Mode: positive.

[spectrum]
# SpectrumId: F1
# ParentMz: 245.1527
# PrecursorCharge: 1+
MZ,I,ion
69.0697,35,C5H9+ (loss of C11H12O2)
73.0647,10,C4H9O+ (loss of C12H12O)
79.0542,4,C6H7+ (loss of C10H14O2)
97.0648,6,C6H9O+ (loss of C10H12O)
128.0621,9,
131.0856,23,C10H11+ (loss of C6H10O2)
143.0857,100,C11H11+ (loss of C5H10O2)
144.0890,17,
145.1012,23,C11H13+ (loss of C5H8O2)
181.1014,6,C14H13+ (loss of C2H8O2)
183.1171,5,C14H15+ (loss of C2H6O2)
209.1328,14,C16H17+ (loss of 2 H2O)
Interpretation: Ion formula C16H21O2+; adduct and structure open. Confidence 1.00. tR 16.8 min.

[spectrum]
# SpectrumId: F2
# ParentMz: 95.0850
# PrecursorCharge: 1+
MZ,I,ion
65.0387,13,C5H5+ (loss of C2H6)
66.0420,5,
67.0544,100,C5H7+ (loss of C2H4)
68.0574,7,
77.0386,9,
79.0545,10,C6H7+ (loss of CH4)
80.0620,8,
82.0136,16,
91.0545,11,
93.0700,15,
95.0857,62,precursor
Interpretation: Ion formula C7H11+; adduct and structure open. Confidence 1.00. tR 16.7 min.

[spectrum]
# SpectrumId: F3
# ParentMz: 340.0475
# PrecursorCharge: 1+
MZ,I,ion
259.0745,58,C16H9N3O+•
260.0777,10,
267.0327,4,C15H8ClN2O+ (loss of C2H3NO2)
294.0434,50,C16H9ClN3O+ (loss of CH2O2)
295.0273,7,C16H8ClN2O2+ (loss of CH3NO)
295.0466,10,
296.0403,18,
322.0383,100,C17H9ClN3O2+ (loss of H2O)
323.0416,22,
324.0356,34,
325.0385,6,
Interpretation: Ion C17H11ClN3O3+, likely [M+H]+ of C17H10ClN3O3; structure open. Confidence 0.98. tR 17.0 min.

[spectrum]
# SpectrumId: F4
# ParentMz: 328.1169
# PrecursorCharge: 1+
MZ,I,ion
120.0447,16,C7H6NO+
126.1029,5,
131.0493,5,C9H7O+ (loss of C9H11NO4)
133.0287,72,C8H5O2+ (loss of C10H13NO3)
134.0320,6,
146.0603,100,C9H8NO+ (loss of C9H10O4)
147.0444,6,C9H7O2+ (loss of C9H11NO3)
147.0637,10,
148.0761,8,C9H10NO+ (loss of C9H8O4)
159.0683,10,
164.0708,20,C9H10NO2+ (loss of C9H8O3)
177.0788,8,
226.2170,61,
227.2202,12,
230.0969,5,C17H12N+ (loss of CH6O5)
232.0764,8,C16H10NO+ (loss of C2H8O4)
236.1073,7,C16H14NO+ (loss of C2H4O4)
246.0915,20,C17H12NO+ (loss of CH6O4)
247.0954,5,
248.1069,5,C17H14NO+ (loss of CH4O4)
250.0868,8,C16H12NO2+ (loss of C2H6O3)
264.1024,27,C17H14NO2+ (loss of CH2O2 + H2O)
265.1053,5,
274.0869,38,C18H12NO2+ (loss of 3 H2O)
275.0905,8,
292.0974,34,C18H14NO3+ (loss of 2 H2O)
293.1010,8,
310.1078,14,C18H16NO4+ (loss of H2O)
Interpretation: Ion C18H18NO5+, likely [M+H]+ of C18H17NO5; structure open. Confidence 0.98. tR 16.2 min.

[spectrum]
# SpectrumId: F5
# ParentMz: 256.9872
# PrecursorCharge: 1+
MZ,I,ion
120.0445,13,C7H6NO+ (loss of C3HCl2NO)
151.0186,9,
178.0058,21,C9H5ClNO+ (loss of CH2ClNO)
179.0124,4,
180.0026,5,
183.9718,10,C8H4Cl2N+ (loss of C2H3NO2)
185.9691,6,
185.9875,20,C8H6Cl2N+ (loss of C2HNO2)
187.0505,15,C10H7N2O2+ (loss of Cl2)
187.9848,11,
203.0010,58,
203.9850,10,
204.0078,18,C10H5ClN2O+•
204.9980,13,
213.9825,20,C9H6Cl2NO+ (loss of HNCO)
215.9794,11,
221.0115,19,C10H6ClN2O2+ (loss of HCl)
221.9958,14,
222.0195,100,C10H7ClN2O2+•
223.0226,12,
224.0166,23,
228.9935,15,C9H7Cl2N2O+ (loss of CO)
230.9904,8,
238.9778,17,C10H5Cl2N2O+ (loss of H2O)
239.9621,8,C10H4Cl2NO2+ (loss of NH3)
240.9747,10,
241.9589,5,
256.9884,53,precursor
Interpretation: Ion C10H7Cl2N2O2+, likely [M+H]+ of C10H6Cl2N2O2; structure open. Confidence 1.00. tR 16.9 min.

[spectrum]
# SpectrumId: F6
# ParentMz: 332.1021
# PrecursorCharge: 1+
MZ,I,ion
270.1030,9,C18H12N3+ (loss of CH2O3)
272.0822,28,C17H10N3O+ (loss of C2H4O2)
273.0854,5,
286.0981,37,C18H12N3O+ (loss of CH2O2)
287.1013,9,
288.1135,8,C18H14N3O+ (loss of CO2)
296.0824,9,C19H10N3O+ (loss of 2 H2O)
297.0894,10,C19H11N3O+•
314.0928,100,C19H12N3O2+ (loss of H2O)
315.0961,23,
Interpretation: Ion C19H14N3O3+, likely [M+H]+ of C19H13N3O3; structure open. Confidence 0.96. tR 17.0 min.
Possible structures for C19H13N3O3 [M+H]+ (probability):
O=C(O)c1ccccc1Nc1cccc2nc3c(O)cccc3nc12 (in silico), p=0.13
none of these, p=0.87

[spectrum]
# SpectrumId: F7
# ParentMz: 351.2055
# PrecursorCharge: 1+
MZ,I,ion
183.0920,100,C12H11N2+ (loss of C10H16O2)
184.0962,16,
211.1236,11,C14H15N2+ (loss of C8H12O2)
225.1389,8,C15H17N2+ (loss of C7H10O2)
226.1468,37,C15H18N2+•
227.1505,6,
263.1550,8,C18H19N2+ (loss of C4H8O2)
277.1704,7,C19H21N2+ (loss of C3H6O2)
305.2019,82,C21H25N2+ (loss of CH2O2)
306.2055,19,
307.2159,5,C21H27N2+ (loss of CO2)
333.1970,6,C22H25N2O+ (loss of H2O)
351.2075,39,precursor
Interpretation: Ion C22H27N2O2+, likely [M+H]+ of C22H26N2O2; structure open. Confidence 0.99. tR 16.5 min.

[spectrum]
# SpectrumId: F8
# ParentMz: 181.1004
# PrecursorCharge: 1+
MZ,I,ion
97.9678,5,
141.0701,22,C11H9+ (loss of C3H4)
142.0776,16,C11H10+•
153.0705,13,C12H9+ (loss of C2H4)
165.0701,52,C13H9+ (loss of CH4)
166.0778,100,C13H10+•
167.0821,19,
178.0780,8,
179.0607,8,
179.0853,20,
181.1018,64,precursor
Interpretation: Ion formula C14H13+; adduct and structure open. Confidence 1.00. tR 16.0 min.

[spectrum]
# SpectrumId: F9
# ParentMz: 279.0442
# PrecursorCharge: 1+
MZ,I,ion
215.0376,2,C12H8ClN2+ (loss of C2H5Cl)
250.0064,33,C12H8Cl2N2+•
251.0102,5,
252.0034,18,
253.0076,2,
279.0454,100,precursor
Interpretation: Ion C14H13Cl2N2+, likely [M+H]+ of C14H12Cl2N2; structure open. Confidence 0.96. tR 16.6 min.

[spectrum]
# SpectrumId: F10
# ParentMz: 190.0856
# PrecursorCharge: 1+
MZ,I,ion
104.0497,34,C7H6N+ (loss of C4H6O2)
117.0700,7,C9H9+ (loss of C2H3NO2)
129.0577,13,C9H7N+•
144.0810,45,C10H10N+ (loss of CH2O2)
145.0843,6,
146.0603,7,C9H8NO+ (loss of C2H4O)
170.0605,6,
172.0760,100,C11H10NO+ (loss of H2O)
173.0793,15,
174.0914,4,
190.0867,5,precursor
Interpretation: Ion C11H12NO2+, likely [M+H]+ of C11H11NO2; structure open. Confidence 0.97. tR 16.2 min.

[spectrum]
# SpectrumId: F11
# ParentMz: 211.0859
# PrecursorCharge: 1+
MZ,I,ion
167.0608,3,C11H7N2+ (loss of C2H4O)
169.0763,22,C11H9N2+ (loss of C2H2O)
170.0797,3,
185.0714,3,C11H9N2O+ (loss of C2H2)
192.0687,3,
193.0763,50,C13H9N2+ (loss of H2O)
194.0798,8,
211.0869,100,precursor
Interpretation: C13H10N2O, seen as [M+H]+. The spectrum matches 1-acetyl beta carboline, CC(=O)c1nccc2c1[nH]c1ccccc12 (MSI level 2). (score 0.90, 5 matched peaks). tR 17.3 min.

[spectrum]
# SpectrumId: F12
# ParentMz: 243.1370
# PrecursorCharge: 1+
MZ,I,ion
69.0698,9,C5H9+ (loss of C11H10O2)
71.0490,10,C4H7O+ (loss of C12H12O)
91.0542,12,C7H7+ (loss of C9H12O2)
128.0621,20,C10H8+•
129.0699,40,C10H9+ (loss of C6H10O2)
141.0699,87,C11H9+ (loss of C5H10O2)
142.0750,15,
143.0856,90,C11H11+ (loss of C5H8O2)
144.0890,12,
155.0856,74,C12H11+ (loss of C4H8O2)
156.0903,12,
165.0700,13,C13H9+ (loss of C3H10O2)
168.0935,14,C13H12+•
169.1012,58,C13H13+ (loss of C3H6O2)
170.1049,8,
178.0780,15,C14H10+•
179.0856,31,C14H11+ (loss of C2H8O2)
181.1014,32,C14H13+ (loss of C2H6O2)
182.1068,8,
183.1170,100,C14H15+ (loss of C2H4O2)
184.1205,17,
192.0936,16,C15H12+•
197.0963,14,C14H13O+ (loss of C2H6O)
197.1327,14,C15H17+ (loss of CH2O2)
207.1171,46,C16H15+ (loss of 2 H2O)
208.1205,9,
223.0505,8,
225.1277,19,C16H17O+ (loss of H2O)
Interpretation: Ion formula C16H19O2+; adduct and structure open. Confidence 1.00. tR 16.5 min.

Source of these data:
Species: Pseudomonas aurantiaca
Mass spectrometer: maXis
Preparation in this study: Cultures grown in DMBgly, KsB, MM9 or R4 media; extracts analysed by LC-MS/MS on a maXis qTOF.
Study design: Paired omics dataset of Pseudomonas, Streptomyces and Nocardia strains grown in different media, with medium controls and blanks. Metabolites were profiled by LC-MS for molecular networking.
Strain: PB-St2
Title: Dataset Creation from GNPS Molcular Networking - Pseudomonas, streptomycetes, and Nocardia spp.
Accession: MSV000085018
